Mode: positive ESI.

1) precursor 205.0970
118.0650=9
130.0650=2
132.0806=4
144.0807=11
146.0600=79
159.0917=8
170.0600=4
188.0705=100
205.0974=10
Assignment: [M+H]+, C11H12N2O2, OC(=O)C(N)Cc1c[nH]c2ccccc12, Tryptophan [level 2] Could also be O=C(O)CNCc1c[nH]c2ccccc12. Class: Organoheterocyclic compounds / Indoles and derivatives. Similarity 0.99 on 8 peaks. Retention time: 2.5 min.
Fragment ions: 205.0974 precursor; 188.0705 C11H10NO2+ (NH3 lost); 170.0600 C11H8NO+ (H2O + NH3 lost); 159.0917 C10H11N2+ (CH2O2 lost); 146.0600 C9H8NO+ (C2H5NO lost); 144.0807 C10H10N+ (CH3NO2 lost); 132.0806 C9H10N+ (C2H3NO2 lost); 130.0650 C9H8N+ (C2H5NO2 lost); 118.0650 C8H8N+ (C3H5NO2 lost)

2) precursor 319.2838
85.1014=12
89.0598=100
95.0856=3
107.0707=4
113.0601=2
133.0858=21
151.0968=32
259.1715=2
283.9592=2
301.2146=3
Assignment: Level 3: C18H38O4 | [M+H]+ | Triethylene Glycol Monododecyl Ether or isomer | CCCCCCCCCCCCOCCOCCOCCO Chain isomers are possible. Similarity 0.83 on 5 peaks. Retention time: 10.9 min.
Fragment ions: 151.0968 C6H15O4+; 107.0707 C4H11O3+; 85.1014 C6H13+

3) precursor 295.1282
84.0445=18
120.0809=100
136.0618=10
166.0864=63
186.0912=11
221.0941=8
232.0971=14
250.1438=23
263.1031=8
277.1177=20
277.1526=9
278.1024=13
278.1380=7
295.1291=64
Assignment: Level 3: C14H18N2O5 | [M+H]+ | Glutamylphenylalanine or isomer | NC(CCC(=O)NC(Cc1ccccc1)C(=O)O)C(=O)O. (Carboxylic acids and derivatives). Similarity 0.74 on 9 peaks. Retention time: 3.1 min.
Fragment ions: 295.1291 precursor; 278.1024 C14H16NO5+ (NH3 lost); 232.0971 C13H14NO3+ (CH5NO2 lost); 186.0912 C12H12NO+; 166.0864 C9H12NO2+; 120.0809 C8H10N+; 84.0445 C4H6NO+

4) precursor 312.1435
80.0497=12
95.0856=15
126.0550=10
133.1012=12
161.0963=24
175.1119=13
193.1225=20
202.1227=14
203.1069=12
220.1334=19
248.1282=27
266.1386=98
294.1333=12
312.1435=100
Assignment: [M+H]+ of 3-Pyrrolidineacetic acid, 2-carboxy-4-[(1Z,3E,5R)-5-carboxy-1-methyl-1,3-hexadien-1-yl]-, (2S,3S,4S)- (C15H21NO6); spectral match. CC(=CC=CC(C)C(=O)O)C1CNC(C(=O)O)C1CC(=O)O. Belongs to Organic acids and derivatives / Carboxylic acids and derivatives. Retention time: 3.4 min.
Fragment ions: 312.1435 precursor; 294.1333 C15H20NO5+ (H2O lost); 266.1386 C14H20NO4+ (CH2O2 lost); 248.1282 C14H18NO3+ (CH2O2 + H2O lost); 220.1334 C13H18NO2+ (C2H4O4 lost); 203.1069 C13H15O2+; 202.1227 C13H16NO+; 193.1225 C12H17O2+; 175.1119 C12H15O+; 161.0963 C11H13O+; 133.1012 C10H13+; 126.0550 C6H8NO2+; 95.0856 C7H11+; 80.0497 C5H6N+

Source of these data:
Source given for the study: environmental samples
Instrument: Q Exactive
Preparation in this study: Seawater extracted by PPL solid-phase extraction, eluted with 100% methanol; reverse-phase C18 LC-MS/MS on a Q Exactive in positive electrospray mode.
Material: seawater dissolved organic matter
Method: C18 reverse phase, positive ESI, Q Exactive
Latitude and longitude as deposited: 34.85 N, 121.60 W
Extract: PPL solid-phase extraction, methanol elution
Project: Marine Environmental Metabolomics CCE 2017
